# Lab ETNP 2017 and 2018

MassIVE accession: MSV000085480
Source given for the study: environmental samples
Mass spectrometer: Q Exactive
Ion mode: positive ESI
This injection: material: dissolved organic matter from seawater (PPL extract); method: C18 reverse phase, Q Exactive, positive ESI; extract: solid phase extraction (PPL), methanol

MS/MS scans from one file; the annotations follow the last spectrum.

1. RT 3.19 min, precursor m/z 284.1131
107.086 [1403] (C8H11+)
131.086 [345]
133.065 [469] (C9H9O+)
151.076 [860] (C9H11O2+)
164.107 [421] (C10H14NO+)
175.076 [312]
192.102 [2181] (C11H14NO2+ (C2H4O4 lost))
194.118 [328]
206.081 [342]
220.097 [1100] (C12H14NO3+ (CH2O2 + H2O lost))
224.164 [624]
238.108 [2189] (C12H16NO4+ (CH2O2 lost))
248.090 [366]
266.069 [315]
266.103 [10000] (C13H16NO5+ (H2O lost))
266.138 [531]
266.176 [598]
284.113 [3140] (C13H18NO6+ (precursor))
2. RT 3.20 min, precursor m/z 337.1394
137.096 [1218] (C9H13O+)
157.101 [672] (C12H13+)
185.096 [707] (C13H13O+)
213.091 [662] (C14H13O2+)
227.107 [840] (C15H15O2+)
245.120 [684]
273.117 [1087]
274.107 [740] (C15H16NO4+ (CH5NO2 lost))
275.138 [832]
277.117 [796]
291.132 [1335]
301.117 [1674]
305.114 [942] (C15H17N2O5+ (CH4O lost))
319.090 [638]
319.128 [4454] (C16H19N2O5+ (H2O lost))
319.166 [1687]
320.115 [895]
337.139 [10000] (C16H21N2O6+ (precursor))
3. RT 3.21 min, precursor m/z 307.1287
104.026 [696] (C7H4O+•)
173.096 [683] (C12H13O+)
201.090 [661] (C13H13O2+)
215.104 [498]
229.097 [519] (C13H13N2O2+ (C2H6O3 lost))
244.097 [600] (C14H14NO3+ (CH5NO2 lost))
245.130 [2186] (C14H17N2O2+ (CH2O3 lost))
247.107 [511] (C13H15N2O3+ (C2H4O2 lost))
257.093 [809] (C14H13N2O3+ (CH6O2 lost))
261.122 [1221]
262.108 [529] (C14H16NO4+ (CH3NO lost))
271.107 [994] (C15H15N2O3+ (2 H2O lost))
275.103 [935] (C14H15N2O4+ (CH4O lost))
289.081 [524]
289.118 [4058] (C15H17N2O4+ (H2O lost))
289.154 [1556]
290.103 [539] (C15H16NO5+ (NH3 lost))
307.129 [10000] (C15H19N2O5+ (precursor))
4. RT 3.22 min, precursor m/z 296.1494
105.070 [626] (C8H9+)
132.081 [564] (C9H10N+)
133.065 [472] (C9H9O+)
149.096 [1886] (C10H13O+)
165.091 [1931] (C10H13O2+)
178.086 [517] (C10H12NO2+)
191.107 [1210] (C12H15O2+)
192.102 [1098] (C11H14NO2+)
208.133 [1323] (C12H18NO2+ (C3H4O3 lost))
223.133 [464] (C13H19O3+ (C2H3NO2 lost))
232.097 [408] (C13H14NO3+ (C2H8O2 lost))
232.133 [428] (C14H18NO2+ (CH2O2 + H2O lost))
238.108 [1100] (C12H16NO4+ (C3H6O lost))
250.144 [3086] (C14H20NO3+ (CH2O2 lost))
251.147 [737]
278.103 [1310]
278.140 [651]
296.150 [10000] (C15H22NO5+ (precursor))
5. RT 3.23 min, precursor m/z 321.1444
145.101 [381] (C11H13+)
159.081 [374] (C11H11O+)
180.066 [568] (C9H10NO3+)
216.102 [457] (C13H14NO2+)
243.112 [569] (C14H15N2O2+ (C2H6O3 lost))
245.129 [745] (C14H17N2O2+ (C2H4O3 lost))
258.113 [875] (C15H16NO3+ (CH5NO2 lost))
261.123 [584] (C14H17N2O3+ (C2H4O2 lost))
271.108 [482] (C15H15N2O3+ (CH6O2 lost))
275.137 [649]
286.107 [526] (C16H16NO4+ (H2O + NH3 lost))
289.082 [872]
289.119 [2659] (C15H17N2O4+ (CH4O lost))
303.095 [751]
303.133 [2544] (C16H19N2O4+ (H2O lost))
303.171 [526]
304.116 [401]
321.145 [10000] (C16H21N2O5+ (precursor))
6. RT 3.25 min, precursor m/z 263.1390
86.097 [421] (C5H12N+)
104.053 [464]
116.071 [374] (C5H10NO2+)
120.081 [451] (C8H10N+)
145.101 [217]
150.049 [261]
175.111 [220]
201.139 [397] (C13H17N2+ (CH2O3 lost))
202.111 [270]
217.136 [1182]
219.150 [341] (C13H19N2O+ (CO2 lost))
227.120 [312]
230.105 [345]
231.113 [557] (C13H15N2O2+ (CH4O lost))
245.090 [259]
245.129 [7588] (C14H17N2O2+ (H2O lost))
246.112 [234]
263.139 [10000] (C14H19N2O3+ (precursor))
7. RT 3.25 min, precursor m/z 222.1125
148.076 [180]
152.071 [234]
160.076 [137]
161.084 [485]
162.091 [219]
164.071 [362] (C9H10NO2+ (C3H6O lost))
165.078 [179]
175.082 [167]
176.071 [175]
176.107 [1296] (C11H14NO+ (CH2O2 lost))
176.143 [262]
189.078 [151]
190.086 [344] (C11H12NO2+ (CH4O lost))
194.117 [201]
204.066 [406]
204.102 [6543] (C12H14NO2+ (H2O lost))
204.139 [654]
222.113 [10000] (C12H16NO3+ (precursor))
8. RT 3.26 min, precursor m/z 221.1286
98.097 [773] (C6H12N+)
105.070 [167]
119.086 [147]
133.101 [145]
146.084 [165]
147.081 [198]
151.087 [155]
161.096 [235] (C11H13O+ (CH4N2O lost))
174.079 [1237] (C10H10N2O+•)
175.087 [880] (C10H11N2O+ (C2H6O lost))
175.109 [265]
175.124 [199]
177.139 [277] (C11H17N2+ (CO2 lost))
180.102 [142]
193.136 [153]
203.081 [374]
203.118 [5137] (C12H15N2O+ (H2O lost))
221.129 [10000] (C12H17N2O2+ (precursor))
9. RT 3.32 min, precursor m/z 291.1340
121.065 [584] (C8H9O+)
124.076 [308] (C7H10NO+)
157.101 [251] (C12H13+)
187.087 [654] (C11H11N2O+)
188.071 [358] (C11H10NO2+)
217.100 [476]
228.102 [421] (C14H14NO2+ (CH5NO2 lost))
230.118 [513] (C14H16NO2+ (CH3NO2 lost))
245.092 [266] (C13H13N2O3+ (C2H6O lost))
245.132 [693]
246.113 [779] (C14H16NO3+ (CH3NO lost))
255.078 [470]
259.109 [371] (C14H15N2O3+ (CH4O lost))
273.087 [855]
273.123 [1331] (C15H17N2O3+ (H2O lost))
273.160 [762]
274.108 [1238] (C15H16NO4+ (NH3 lost))
291.134 [10000] (C15H19N2O4+ (precursor))
10. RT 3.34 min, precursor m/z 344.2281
87.044 [251]
89.060 [10000] (C4H9O2+)
107.070 [228]
133.086 [7256] (C6H13O3+)
177.112 [1749] (C8H17O4+)
221.139 [220]
239.149 [339]
263.091 [255]
281.102 [228]
283.176 [381]
291.123 [223]
309.098 [363]
309.134 [208]
327.110 [309]
327.202 [3491] (C14H31O8+ (NH3 lost))
11. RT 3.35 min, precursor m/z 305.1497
245.129 [4092] (C14H17N2O2+ (C2H4O2 lost))
255.113 [717] (C15H15N2O2+ (CH6O2 lost))
258.100 [221]
259.105 [230]
259.152 [261]
273.124 [9385] (C15H17N2O3+ (CH4O lost))
287.066 [431]
287.101 [481]
287.139 [945] (C16H19N2O3+ (H2O lost))
305.151 [10000] (C16H21N2O4+ (precursor))
12. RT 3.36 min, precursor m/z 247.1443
145.103 [92]
173.096 [121]
174.115 [109]
186.116 [179]
201.092 [89]
201.139 [1376] (C13H17N2+ (CH2O2 lost))
202.123 [136]
203.082 [101]
203.155 [143]
205.098 [95]
206.106 [101]
211.123 [208] (C14H15N2+ (2 H2O lost))
219.079 [156]
229.063 [248]
229.097 [145]
229.134 [4272] (C14H17N2O+ (H2O lost))
247.144 [10000] (C14H19N2O2+ (precursor))
13. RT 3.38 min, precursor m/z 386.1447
231.102 [2913] (C14H15O3+)
259.097 [4005] (C15H15O4+)
277.108 [2895] (C15H17O5+)
287.092 [3814] (C16H15O5+ (CH9NO4 lost))
287.128 [4490]
305.103 [6715] (C16H17O6+ (CH7NO3 lost))
305.139 [4424]
315.124 [3228]
323.113 [5341] (C16H19O7+ (CH5NO2 lost))
333.097 [6275] (C17H17O7+ (2 H2O + NH3 lost))
333.134 [5625]
350.129 [2971]
351.108 [10000] (C17H19O8+ (H2O + NH3 lost))
351.145 [6941]
368.130 [5152]
369.115 [5962]
369.163 [3010]
386.139 [4630]
14. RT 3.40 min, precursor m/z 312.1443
80.050 [956] (C5H6N+)
95.086 [1681] (C7H11+)
119.086 [975] (C9H11+)
133.101 [1328] (C10H13+)
152.071 [969] (C8H10NO2+)
161.096 [2151] (C11H13O+)
175.112 [1266] (C12H15O+)
193.122 [1670] (C12H17O2+)
202.123 [1307] (C13H16NO+)
203.106 [981] (C13H15O2+)
220.133 [1943] (C13H18NO2+ (C2H4O4 lost))
248.091 [1028] (C13H14NO4+ (C2H8O2 lost))
248.128 [2539] (C14H18NO3+ (CH2O2 + H2O lost))
266.139 [8364] (C14H20NO4+ (CH2O2 lost))
276.124 [1420] (C15H18NO4+ (2 H2O lost))
294.098 [2391]
294.134 [2720] (C15H20NO5+ (H2O lost))
312.145 [10000] (C15H22NO6+ (precursor))
15. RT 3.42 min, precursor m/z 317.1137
271.108 [343]
273.121 [325]
299.103 [10000] (C16H15N2O4+ (H2O lost))
317.113 [4871] (C16H17N2O5+ (precursor))
16. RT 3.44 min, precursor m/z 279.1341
131.086 [327]
145.102 [335]
159.081 [362]
173.096 [436] (C12H13O+)
174.091 [316]
175.087 [539] (C10H11N2O+)
187.075 [331]
215.107 [354]
216.103 [324]
219.057 [2330]
230.082 [2764] (C13H12NO3+ (CH7NO lost))
234.112 [528] (C13H16NO3+ (CH3NO lost))
247.109 [1154]
248.092 [10000] (C13H14NO4+ (CH5N lost))
261.123 [2267] (C14H17N2O3+ (H2O lost))
261.160 [558]
262.108 [405] (C14H16NO4+ (NH3 lost))
279.134 [7412] (C14H19N2O4+ (precursor))
17. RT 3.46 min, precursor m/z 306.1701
96.081 [899] (C6H10N+)
147.080 [171] (C10H11O+)
173.060 [177] (C11H9O2+)
177.091 [149] (C11H13O2+)
205.086 [172] (C12H13O3+)
225.112 [216] (C12H17O4+ (C5H7N lost))
228.101 [235] (C14H14NO2+ (C3H10O2 lost))
228.138 [651] (C15H18NO+ (C2H6O3 lost))
256.108 [172]
256.134 [736] (C16H18NO2+ (CH6O2 lost))
260.128 [209] (C15H18NO3+ (C2H6O lost))
260.165 [368] (C16H22NO2+ (CH2O2 lost))
274.118 [799]
274.144 [2202] (C16H20NO3+ (CH4O lost))
288.089 [142]
288.126 [356]
288.160 [1367] (C17H22NO3+ (H2O lost))
306.171 [10000] (C17H24NO4+ (precursor))
18. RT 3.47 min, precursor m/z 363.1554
157.101 [201]
229.097 [652] (C13H13N2O2+)
229.123 [221]
230.105 [258]
257.094 [708]
271.106 [381]
281.091 [399]
299.102 [364]
299.131 [278]
303.134 [3203] (C16H19N2O4+ (C2H4O2 lost))
316.106 [243]
317.105 [268]
317.145 [385]
331.129 [10000] (C17H19N2O5+ (CH4O lost))
345.103 [637]
345.143 [1019]
345.183 [363]
363.155 [6157] (C18H23N2O6+ (precursor))
19. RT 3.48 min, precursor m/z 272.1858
86.060 [565] (C4H8NO+)
87.044 [814] (C4H7O2+)
98.060 [918] (C5H8NO+)
100.076 [242]
101.060 [1925] (C5H9O2+)
104.071 [902] (C4H10NO2+)
138.091 [214]
140.107 [1685] (C8H14NO+)
168.102 [1581] (C9H14NO2+)
202.108 [208]
204.123 [10000] (C9H18NO4+ (C5H8 lost))
272.186 [4558] (C14H26NO4+ (precursor))
20. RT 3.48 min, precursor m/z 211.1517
79.054 [295] (C6H7+)
81.070 [988] (C6H9+)
87.026 [281] (C4H7S+)
93.070 [547] (C7H9+)
95.086 [1217] (C7H11+)
101.042 [1006] (C5H9S+)
107.086 [709] (C8H11+)
109.101 [505] (C8H13+)
115.058 [567] (C6H11S+ (C7H12 lost))
121.101 [973] (C9H13+ (C4H10S lost))
123.081 [246]
129.073 [878] (C7H13S+ (C6H10 lost))
135.117 [306] (C10H15+ (C3H8S lost))
141.074 [669] (C8H13S+ (C5H10 lost))
155.089 [412] (C9H15S+ (C4H8 lost))
165.091 [261]
177.164 [491] (C13H21+ (H2S lost))
211.152 [10000] (C13H23S+ (precursor))

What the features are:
1 (284.1131): Ion C13H18NO6+, likely [M+H]+ of C13H17NO6; structure open.
2 (337.1394): The ion is C16H21N2O6+.
3 (307.1287): The ion is C15H19N2O5+.
4 (296.1494): Ion C15H22NO5+, likely [M+H]+ of C15H21NO5; structure open.
5 (321.1444): The ion is C16H21N2O5+.
6 (263.1390): The ion is C14H19N2O3+.
7 (222.1125): The ion is C12H16NO3+.
8 (221.1286): Ion C12H17N2O2+, likely [M+H]+ of C12H16N2O2; structure open.
9 (291.1340): The ion is C15H19N2O4+.
10 (344.2281): [M+NH4]+ of C14H30O8: heptaethylene glycol, OCCOCCOCCOCCOCCOCCOCCO. Class: Organooxygen compounds.
Possible structures for C14H30O8 [M+NH4]+ (probability): 95% heptaethylene glycol, OCCOCCOCCOCCOCCOCCOCCO; 5% not listed
11 (305.1497): The ion is C16H21N2O4+.
12 (247.1443): The ion is C14H19N2O2+.
13 (386.1447): Ion C17H24NO9+, likely [M+NH4]+ of C17H20O9; structure open.
14 (312.1443): Ion C15H22NO6+, likely [M+H]+ of C15H21NO6; structure open.
Possible structures for C15H21NO6 [M+H]+ (probability): 11% Domoic acid, CC(=CC=CC(C)C(=O)O)C1CNC(C(=O)O)C1CC(=O)O; 89% not listed
15 (317.1137): The ion is C16H17N2O5+.
16 (279.1341): Tentative composition C14H19N2O4+.
17 (306.1701): Ion C17H24NO4+, likely [M+H]+ of C17H23NO4; structure open.
18 (363.1554): Ion C18H23N2O6+, likely [M+H]+ of C18H22N2O6; structure open.
19 (272.1858): Tentative composition C14H26NO4+.
20 (211.1517): The ion is C13H23S+.
